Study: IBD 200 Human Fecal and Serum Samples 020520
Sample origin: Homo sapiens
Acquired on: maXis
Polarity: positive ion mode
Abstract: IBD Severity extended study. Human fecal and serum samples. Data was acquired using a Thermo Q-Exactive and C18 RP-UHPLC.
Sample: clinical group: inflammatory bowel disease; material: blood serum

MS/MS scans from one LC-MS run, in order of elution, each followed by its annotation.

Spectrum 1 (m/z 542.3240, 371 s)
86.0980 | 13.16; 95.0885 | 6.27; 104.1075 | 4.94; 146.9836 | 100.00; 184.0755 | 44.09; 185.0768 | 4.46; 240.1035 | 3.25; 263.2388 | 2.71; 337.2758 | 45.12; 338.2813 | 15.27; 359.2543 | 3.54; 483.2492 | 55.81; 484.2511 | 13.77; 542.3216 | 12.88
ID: C26H50NNaO7P+; most likely C26H50NO7P as [M+Na]+. No structure assigned. Class: Glycerophospholipids. (p = 0.95).
Peak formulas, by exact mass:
- 86.0980: C5H12N+
- 104.1075: C5H14NO+
- 146.9836: C2H5NaO4P+
- 483.2492: C23H41NaO7P+ (C3H9N lost)
- 542.3216: C26H50NNaO7P+ (precursor)

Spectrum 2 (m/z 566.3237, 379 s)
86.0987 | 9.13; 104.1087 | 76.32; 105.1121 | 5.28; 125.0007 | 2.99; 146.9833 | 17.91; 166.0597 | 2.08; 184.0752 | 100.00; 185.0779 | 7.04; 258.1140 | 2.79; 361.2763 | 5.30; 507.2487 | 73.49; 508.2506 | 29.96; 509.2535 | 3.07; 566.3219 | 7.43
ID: Composition C28H50NNaO7P+; not identified further. Class: Glycerophospholipids. (p = 1.00).
Peak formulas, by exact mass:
- 104.1087: C5H14NO+
- 146.9833: C2H5NaO4P+
- 361.2763: C23H37O3+
- 507.2487: C25H41NaO7P+ (C3H9N lost)
- 566.3219: C28H50NNaO7P+ (precursor)

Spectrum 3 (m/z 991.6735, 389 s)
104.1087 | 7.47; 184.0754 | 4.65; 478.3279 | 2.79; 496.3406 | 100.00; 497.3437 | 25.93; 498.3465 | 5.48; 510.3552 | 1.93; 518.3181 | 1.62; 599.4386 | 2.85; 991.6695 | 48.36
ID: Composition C48H101N2O14P2+; not identified further. Class: Glycerophospholipids. (p = 0.98).
Peak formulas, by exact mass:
- 104.1087: C5H14NO+
- 184.0754: C5H15NO4P+
- 991.6695: C48H101N2O14P2+ (precursor)

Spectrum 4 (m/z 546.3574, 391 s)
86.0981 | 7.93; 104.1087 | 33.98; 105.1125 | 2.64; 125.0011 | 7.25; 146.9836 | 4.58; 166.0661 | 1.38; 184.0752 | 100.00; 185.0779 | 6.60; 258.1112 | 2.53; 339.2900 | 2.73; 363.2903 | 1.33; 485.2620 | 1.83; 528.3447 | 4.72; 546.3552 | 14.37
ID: Composition C28H53NO7P+; not identified further. Class: Glycerophospholipids. (p = 1.00).
Peak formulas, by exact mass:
- 86.0981: C5H12N+
- 104.1087: C5H14NO+
- 125.0011: C2H6O4P+
- 184.0752: C5H15NO4P+
- 546.3552: C28H53NO7P+ (precursor)

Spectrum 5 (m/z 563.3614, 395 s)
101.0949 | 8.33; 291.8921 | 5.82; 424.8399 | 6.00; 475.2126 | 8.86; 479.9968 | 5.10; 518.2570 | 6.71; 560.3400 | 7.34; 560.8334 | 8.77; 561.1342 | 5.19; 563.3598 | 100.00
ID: No confident match or formula.

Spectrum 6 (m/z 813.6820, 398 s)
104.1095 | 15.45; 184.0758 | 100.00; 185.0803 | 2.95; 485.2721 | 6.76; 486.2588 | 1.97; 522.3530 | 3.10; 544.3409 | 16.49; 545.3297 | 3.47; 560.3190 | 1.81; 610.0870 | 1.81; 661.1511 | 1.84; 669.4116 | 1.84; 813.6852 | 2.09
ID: No annotation.

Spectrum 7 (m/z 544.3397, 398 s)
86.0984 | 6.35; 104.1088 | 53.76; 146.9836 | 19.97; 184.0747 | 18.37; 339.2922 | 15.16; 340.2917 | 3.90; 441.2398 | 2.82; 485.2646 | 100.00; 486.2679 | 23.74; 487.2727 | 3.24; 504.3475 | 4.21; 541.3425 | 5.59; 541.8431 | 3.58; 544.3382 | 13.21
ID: Composition C26H52NNaO7P+; not identified further. Class: Glycerophospholipids. (p = 1.00) Co-elutes with 6, which gives this ion as a fragment: possibly formed in the source.
Peak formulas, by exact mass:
- 146.9836: C2H5NaO4P+
- 339.2922: C21H39O3+
- 485.2646: C23H43NaO7P+ (C3H9N lost)
- 544.3382: C26H52NNaO7P+ (precursor)

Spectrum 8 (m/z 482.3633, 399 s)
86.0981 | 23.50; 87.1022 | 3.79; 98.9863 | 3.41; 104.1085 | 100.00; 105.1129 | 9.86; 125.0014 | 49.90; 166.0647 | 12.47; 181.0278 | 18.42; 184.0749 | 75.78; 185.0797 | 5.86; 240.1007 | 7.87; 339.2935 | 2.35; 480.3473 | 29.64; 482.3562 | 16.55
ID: Tentative: LPC O-16:0 (C24H52NO6P, [M+H]+). The spectrum gives chain length, not branching or attachment site. Class: ether lysophosphatidylcholine.
Peak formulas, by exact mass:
- 104.1085: C5H14NO+
- 125.0014: C2H6O4P+
- 166.0647: C5H13NO3P+
- 184.0749: C5H15NO4P+

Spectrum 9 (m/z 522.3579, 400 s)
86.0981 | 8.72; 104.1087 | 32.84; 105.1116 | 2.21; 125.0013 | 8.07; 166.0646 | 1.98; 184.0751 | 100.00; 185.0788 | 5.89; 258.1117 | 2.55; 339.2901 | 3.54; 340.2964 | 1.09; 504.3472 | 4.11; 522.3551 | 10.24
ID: LPC 18:1, C26H52NO7P, [M+H]+; lysophosphatidylcholine by its class-specific fragments. Double-bond position and branching are not determined.
Peak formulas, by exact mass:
- 86.0981: C5H12N+
- 104.1087: C5H14NO+
- 125.0013: C2H6O4P+
- 184.0751: C5H15NO4P+
- 504.3472: C26H51NO6P+ (H2O lost)
- 522.3551: C26H53NO7P+ (precursor)

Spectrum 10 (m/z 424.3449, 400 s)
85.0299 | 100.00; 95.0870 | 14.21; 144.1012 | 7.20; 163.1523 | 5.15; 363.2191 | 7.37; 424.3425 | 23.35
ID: Composition C25H46NO4+; not identified further. (p = 0.99).
Peak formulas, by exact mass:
- 85.0299: C4H5O2+
- 95.0870: C7H11+
- 424.3425: C25H46NO4+ (precursor)

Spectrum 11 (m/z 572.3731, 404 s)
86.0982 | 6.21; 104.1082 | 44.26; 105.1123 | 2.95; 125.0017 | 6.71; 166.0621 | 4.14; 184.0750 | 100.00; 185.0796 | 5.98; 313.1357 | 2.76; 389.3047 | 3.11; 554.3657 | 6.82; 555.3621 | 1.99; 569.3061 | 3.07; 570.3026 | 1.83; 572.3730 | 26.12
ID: LPC 22:4, C30H54NO7P, [M+H]+; lysophosphatidylcholine by its class-specific fragments.
Peak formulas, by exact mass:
- 104.1082: C5H14NO+
- 125.0017: C2H6O4P+
- 184.0750: C5H15NO4P+
- 554.3657: C30H53NO6P+ (H2O lost)
- 572.3730: C30H55NO7P+ (precursor)

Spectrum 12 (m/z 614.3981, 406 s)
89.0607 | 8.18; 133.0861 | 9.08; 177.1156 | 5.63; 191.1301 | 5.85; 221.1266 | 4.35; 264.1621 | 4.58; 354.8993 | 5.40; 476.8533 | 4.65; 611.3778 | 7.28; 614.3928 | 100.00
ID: Unassigned.

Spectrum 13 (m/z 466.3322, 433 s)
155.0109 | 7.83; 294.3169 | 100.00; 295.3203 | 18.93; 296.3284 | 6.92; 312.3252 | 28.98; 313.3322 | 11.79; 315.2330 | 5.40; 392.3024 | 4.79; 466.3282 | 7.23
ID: C23H49NO6P+; most likely C23H48NO6P as [M+H]+. No structure assigned. Class: Glycerophospholipids. (p = 0.98).
Possible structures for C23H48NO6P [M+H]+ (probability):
- CCCCCCCCC=CCCCCCCCCNCCOP(=O)(O)OCC(O)CO (in silico) (0.09)
- other (0.91)
Peak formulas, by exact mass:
- 155.0109: C3H8O5P+
- 294.3169: C20H40N+
- 315.2330: C21H31O2+
- 466.3282: C23H49NO6P+ (precursor)

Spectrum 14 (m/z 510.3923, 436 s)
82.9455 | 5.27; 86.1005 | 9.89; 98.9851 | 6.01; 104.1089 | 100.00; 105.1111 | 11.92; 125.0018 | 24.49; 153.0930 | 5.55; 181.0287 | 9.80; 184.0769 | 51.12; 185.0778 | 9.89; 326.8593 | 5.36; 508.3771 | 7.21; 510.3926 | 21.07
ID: C26H56NO6P, seen as [M+H]+: LPC O-18:0.

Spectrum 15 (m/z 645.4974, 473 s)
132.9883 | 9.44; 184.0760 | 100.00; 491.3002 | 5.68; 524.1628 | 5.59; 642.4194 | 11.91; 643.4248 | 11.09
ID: Fragments are those of a sphingomyelin. Mass fits SM 30:2;O2, C35H69N2O6P, as [M+H]+.
Peak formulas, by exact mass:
- 184.0760: C12H10NO+

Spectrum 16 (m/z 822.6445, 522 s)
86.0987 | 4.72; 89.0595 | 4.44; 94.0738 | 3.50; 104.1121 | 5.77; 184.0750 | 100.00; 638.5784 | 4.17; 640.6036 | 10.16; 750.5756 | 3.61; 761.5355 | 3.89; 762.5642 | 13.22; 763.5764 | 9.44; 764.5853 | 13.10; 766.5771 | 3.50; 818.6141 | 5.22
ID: ether phosphatidylcholine; PC O-40:5; C48H88NO7P; [M+H]+.
Peak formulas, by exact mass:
- 184.0750: C5H15NO4P+
- 762.5642: C45H79O7P+•

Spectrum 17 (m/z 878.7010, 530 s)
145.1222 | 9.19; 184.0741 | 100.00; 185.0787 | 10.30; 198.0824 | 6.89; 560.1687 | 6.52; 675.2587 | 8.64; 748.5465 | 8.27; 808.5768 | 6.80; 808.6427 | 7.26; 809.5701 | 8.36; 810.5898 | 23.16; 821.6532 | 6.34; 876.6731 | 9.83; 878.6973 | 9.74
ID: Lipid: PC O-44:5 (C52H96NO7P, [M+H]+).
Peak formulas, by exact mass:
- 184.0741: C5H15NO4P+
- 808.6427: C51H87NO4P+ (CH10O3 lost)
- 878.6973: C52H97NO7P+ (precursor)

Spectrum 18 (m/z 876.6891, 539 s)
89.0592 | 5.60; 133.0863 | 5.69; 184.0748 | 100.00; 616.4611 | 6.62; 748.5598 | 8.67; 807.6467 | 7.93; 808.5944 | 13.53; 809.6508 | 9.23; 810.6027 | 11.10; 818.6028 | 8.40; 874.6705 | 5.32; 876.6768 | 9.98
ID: ether phosphatidylcholine; PC O-44:6; C52H94NO7P; [M+H]+. Sum composition; the individual chains are not resolved.
Peak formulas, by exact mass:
- 184.0748: C5H15NO4P+

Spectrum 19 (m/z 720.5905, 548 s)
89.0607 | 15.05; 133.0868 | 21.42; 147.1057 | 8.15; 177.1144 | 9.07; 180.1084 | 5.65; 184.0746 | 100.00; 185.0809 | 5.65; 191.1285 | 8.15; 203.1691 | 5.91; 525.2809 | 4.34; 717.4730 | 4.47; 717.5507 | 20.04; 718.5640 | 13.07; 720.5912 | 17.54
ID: Lipid: PC O-32:0 (C40H82NO7P, [M+H]+). Sum composition; the individual chains are not resolved.
Peak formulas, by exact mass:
- 184.0746: C5H15NO4P+
- 191.1285: C9H19O4+
- 720.5912: C40H83NO7P+ (precursor)

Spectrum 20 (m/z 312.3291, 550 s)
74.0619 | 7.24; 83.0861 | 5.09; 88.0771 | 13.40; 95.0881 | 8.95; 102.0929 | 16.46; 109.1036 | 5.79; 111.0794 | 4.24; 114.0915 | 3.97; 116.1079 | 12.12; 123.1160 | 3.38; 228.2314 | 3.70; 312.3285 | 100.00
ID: C20H42NO+; most likely C20H41NO as [M+H]+. No structure assigned. Class: Fatty Acyls. (p = 0.94).
Possible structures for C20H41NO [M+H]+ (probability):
- Icosanamide, CCCCCCCCCCCCCCCCCCCC(N)=O (0.50)
- 3,7,11,15-tetramethylhexadecanamide, CC(C)CCCC(C)CCCC(C)CCCC(C)CC(N)=O (0.04)
- other (0.46)
Peak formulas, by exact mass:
- 83.0861: C6H11+
- 88.0771: C4H10NO+
- 102.0929: C5H12NO+
- 114.0915: C6H12NO+
- 116.1079: C6H14NO+
- 312.3285: C20H42NO+ (precursor)

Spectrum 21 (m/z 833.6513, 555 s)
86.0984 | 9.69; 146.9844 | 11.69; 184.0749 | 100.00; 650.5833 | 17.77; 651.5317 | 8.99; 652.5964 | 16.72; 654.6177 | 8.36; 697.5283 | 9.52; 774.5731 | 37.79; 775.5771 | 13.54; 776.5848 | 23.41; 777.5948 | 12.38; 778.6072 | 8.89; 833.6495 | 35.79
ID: Composition C47H91N2NaO6P+; not identified further. Class: Sphingolipids. (p = 0.97).
Peak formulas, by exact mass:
- 146.9844: C4H4O4P+
- 776.5848: C43H82N2NaO6P+•
- 777.5948: C43H83N2NaO6P+ (C4H8 lost)
- 833.6495: C47H91N2NaO6P+ (precursor)

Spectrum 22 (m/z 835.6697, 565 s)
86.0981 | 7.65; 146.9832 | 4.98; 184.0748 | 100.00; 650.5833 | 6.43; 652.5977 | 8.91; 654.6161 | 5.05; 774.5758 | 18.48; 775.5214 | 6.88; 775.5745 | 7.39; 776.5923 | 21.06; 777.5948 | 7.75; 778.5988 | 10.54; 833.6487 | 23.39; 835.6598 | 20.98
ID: Composition C47H93N2NaO6P+; not identified further. Class: Sphingolipids. (p = 0.93).
Peak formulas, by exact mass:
- 146.9832: C2H5NaO4P+

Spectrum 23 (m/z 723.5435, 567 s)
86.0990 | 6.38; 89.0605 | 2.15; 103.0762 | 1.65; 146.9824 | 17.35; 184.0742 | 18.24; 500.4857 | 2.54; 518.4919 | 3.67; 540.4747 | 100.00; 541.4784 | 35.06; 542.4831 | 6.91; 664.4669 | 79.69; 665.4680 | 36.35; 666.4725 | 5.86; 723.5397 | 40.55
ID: C39H77N2NaO6P+; most likely C39H77N2O6P as [M+Na]+. No structure assigned. Class: Sphingolipids. (p = 0.99).
Peak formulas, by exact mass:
- 146.9824: C2H5NaO4P+

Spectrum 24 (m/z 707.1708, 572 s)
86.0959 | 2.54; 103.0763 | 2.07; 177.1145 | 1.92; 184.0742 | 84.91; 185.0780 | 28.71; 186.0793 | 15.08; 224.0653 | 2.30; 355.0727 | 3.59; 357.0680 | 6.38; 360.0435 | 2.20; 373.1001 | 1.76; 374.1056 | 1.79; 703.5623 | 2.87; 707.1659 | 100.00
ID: No confident match or formula.

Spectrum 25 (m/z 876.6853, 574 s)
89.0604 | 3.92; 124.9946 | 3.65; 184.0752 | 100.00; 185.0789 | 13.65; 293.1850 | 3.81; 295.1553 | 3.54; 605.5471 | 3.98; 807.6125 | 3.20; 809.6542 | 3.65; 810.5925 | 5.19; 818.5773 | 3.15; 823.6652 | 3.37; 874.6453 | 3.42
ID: ether phosphatidylcholine; PC O-44:6; C52H94NO7P; [M+H]+. Sum composition; the individual chains are not resolved.
Peak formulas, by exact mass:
- 184.0752: C5H15NO4P+

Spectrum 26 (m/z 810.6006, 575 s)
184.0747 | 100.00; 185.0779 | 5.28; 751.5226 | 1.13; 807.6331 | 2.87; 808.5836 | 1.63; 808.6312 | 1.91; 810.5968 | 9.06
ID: Fragments are those of a phosphatidylcholine. Mass fits PC 38:4, C46H84NO8P, as [M+H]+.
Peak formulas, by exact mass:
- 184.0747: C5H15NO4P+
- 810.5968: C46H85NO8P+ (precursor)

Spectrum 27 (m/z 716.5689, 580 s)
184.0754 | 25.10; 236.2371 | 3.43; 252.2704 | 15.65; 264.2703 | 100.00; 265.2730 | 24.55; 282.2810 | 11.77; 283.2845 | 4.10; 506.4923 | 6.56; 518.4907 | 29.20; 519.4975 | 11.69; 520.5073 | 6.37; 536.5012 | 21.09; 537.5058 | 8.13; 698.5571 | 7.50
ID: C40H78NO9+; most likely C40H77NO9 as [M+H]+. No structure assigned. Class: Sphingolipids. (p = 0.98).
Peak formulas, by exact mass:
- 184.0754: C9H12O4+•
- 252.2704: C17H34N+
- 264.2703: C18H34N+
- 282.2810: C18H36NO+
- 518.4907: C38H62+•
- 519.4975: C38H63+
- 536.5012: C38H64O+•
- 698.5571: C40H76NO8+ (H2O lost)

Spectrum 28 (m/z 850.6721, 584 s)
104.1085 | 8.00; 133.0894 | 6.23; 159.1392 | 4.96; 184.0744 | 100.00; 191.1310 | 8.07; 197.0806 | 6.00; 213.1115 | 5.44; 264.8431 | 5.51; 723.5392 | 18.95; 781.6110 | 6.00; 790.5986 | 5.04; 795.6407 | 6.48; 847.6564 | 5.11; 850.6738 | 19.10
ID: ether phosphatidylcholine; PC O-42:5; C50H92NO7P; [M+H]+.
Peak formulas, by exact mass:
- 104.1085: C5H14NO+
- 159.1392: C9H19O2+
- 184.0744: C5H15NO4P+
- 723.5392: C42H76O7P+
- 781.6110: C46H86O7P+ (C4H7N lost)
- 850.6738: C50H93NO7P+ (precursor)

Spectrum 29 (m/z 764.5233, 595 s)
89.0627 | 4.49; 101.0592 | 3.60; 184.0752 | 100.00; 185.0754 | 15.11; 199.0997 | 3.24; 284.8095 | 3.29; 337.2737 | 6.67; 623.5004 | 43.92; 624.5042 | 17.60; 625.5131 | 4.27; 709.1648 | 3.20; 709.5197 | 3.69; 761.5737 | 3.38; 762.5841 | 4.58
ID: Composition C43H75NO8P+; not identified further. Class: Glycerophospholipids. (p = 0.99).
Peak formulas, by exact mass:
- 184.0752: C5H15NO4P+

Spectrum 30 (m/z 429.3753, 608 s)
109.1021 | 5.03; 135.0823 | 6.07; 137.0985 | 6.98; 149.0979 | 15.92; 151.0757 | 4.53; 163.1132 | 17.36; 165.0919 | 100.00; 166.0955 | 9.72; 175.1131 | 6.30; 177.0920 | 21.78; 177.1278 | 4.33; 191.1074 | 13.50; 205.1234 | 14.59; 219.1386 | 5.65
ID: Composition C29H49O2+; not identified further. Class: Prenol lipids. (p = 0.99).
Possible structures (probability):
- Cc1c(C)c2c(c(C)c1O)C=CC(C)(CCCC(C)CCCC(C)CCCC(C)C)O2 as [M+H]+ (0.12)
- Tocopherylquinone, CC1=C(C)C(=O)C(CCC(C)(O)CCCC(C)CCCC(C)CCCC(C)C)=C(C)C1=O as [M+H-H2O]+ (0.09)
- Cc1c(C)c2c(c(C)c1O)CCC(C)(CCCC(C)CCCC(C)CCCC(C)(C)O)O2 as [M+H-H2O]+ (0.04)
- 13-hydroxy-alpha-tocopherol, Cc1c(C)c2c(c(C)c1O)CCC(C)(CCCC(C)CCCC(C)CCCC(C)CO)O2 as [M+H-H2O]+ (0.03)
- other (0.72)
Peak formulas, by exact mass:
- 109.1021: C8H13+
- 135.0823: C9H11O+
- 149.0979: C10H13O+
- 151.0757: C9H11O2+
- 163.1132: C11H15O+
- 165.0919: C10H13O2+
- 175.1131: C12H15O+
- 177.0920: C11H13O2+
- 177.1278: C12H17O+
- 191.1074: C12H15O2+
- 205.1234: C13H17O2+
- 219.1386: C14H19O2+

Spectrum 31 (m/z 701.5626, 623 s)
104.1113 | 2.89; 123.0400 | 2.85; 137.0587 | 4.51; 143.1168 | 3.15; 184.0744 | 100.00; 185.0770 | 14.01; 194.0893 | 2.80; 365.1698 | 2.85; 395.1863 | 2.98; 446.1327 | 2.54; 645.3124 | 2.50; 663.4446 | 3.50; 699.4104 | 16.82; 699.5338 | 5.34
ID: SM 34:2;O2, C39H77N2O6P, [M+H]+; sphingomyelin by its class-specific fragments. Only the total of carbons and double bonds is known.
Peak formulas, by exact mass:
- 184.0744: C5H15NO4P+

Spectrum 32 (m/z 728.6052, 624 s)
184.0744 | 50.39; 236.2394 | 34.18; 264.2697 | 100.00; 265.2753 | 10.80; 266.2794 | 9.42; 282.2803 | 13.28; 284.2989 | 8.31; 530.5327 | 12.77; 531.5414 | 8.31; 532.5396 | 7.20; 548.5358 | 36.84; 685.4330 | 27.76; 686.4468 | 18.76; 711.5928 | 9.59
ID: Fragments are those of a hexosylceramide. Mass fits HexCer 36:1;O2, C42H81NO8, as [M+H]+.
Peak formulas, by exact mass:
- 236.2394: C16H30N+
- 264.2697: C18H34N+
- 282.2803: C18H36NO+
- 530.5327: C36H68NO+
- 548.5358: C40H68+•

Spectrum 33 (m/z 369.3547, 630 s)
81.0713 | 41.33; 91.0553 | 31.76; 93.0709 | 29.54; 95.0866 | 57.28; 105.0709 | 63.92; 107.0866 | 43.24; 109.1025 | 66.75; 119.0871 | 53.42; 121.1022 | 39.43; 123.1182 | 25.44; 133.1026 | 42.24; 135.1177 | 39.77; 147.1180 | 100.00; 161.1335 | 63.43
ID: Composition C27H45+; not identified further. Class: Steroids and steroid derivatives. (p = 1.00).
Peak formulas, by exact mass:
- 81.0713: C6H9+
- 91.0553: C7H7+
- 93.0709: C7H9+
- 95.0866: C7H11+
- 105.0709: C8H9+
- 107.0866: C8H11+
- 109.1025: C8H13+
- 119.0871: C9H11+
- 121.1022: C9H13+
- 123.1182: C9H15+
- 133.1026: C10H13+
- 135.1177: C10H15+
- 147.1180: C11H15+
- 161.1335: C12H17+

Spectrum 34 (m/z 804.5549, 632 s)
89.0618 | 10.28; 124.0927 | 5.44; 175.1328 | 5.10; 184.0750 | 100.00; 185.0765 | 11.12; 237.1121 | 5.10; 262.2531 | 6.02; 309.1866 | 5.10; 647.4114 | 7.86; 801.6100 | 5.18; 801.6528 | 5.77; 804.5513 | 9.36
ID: PC 38:7, C46H78NO8P, [M+H]+; phosphatidylcholine by its class-specific fragments. Sum composition; the individual chains are not resolved.
Peak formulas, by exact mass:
- 184.0750: C5H15NO4P+
- 262.2531: C18H32N+
- 647.4114: C37H60O7P+
- 804.5513: C46H79NO8P+ (precursor)

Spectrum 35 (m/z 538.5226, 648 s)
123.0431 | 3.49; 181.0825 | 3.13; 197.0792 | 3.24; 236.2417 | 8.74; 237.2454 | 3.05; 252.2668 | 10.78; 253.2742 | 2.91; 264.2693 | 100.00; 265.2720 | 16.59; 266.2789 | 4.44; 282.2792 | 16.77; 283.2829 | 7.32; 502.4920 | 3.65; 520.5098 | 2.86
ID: Lipid: Cer 18:1;O2/16:0 (C34H67NO3, [M+H]+).
Peak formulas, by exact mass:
- 264.2693: C18H34N+
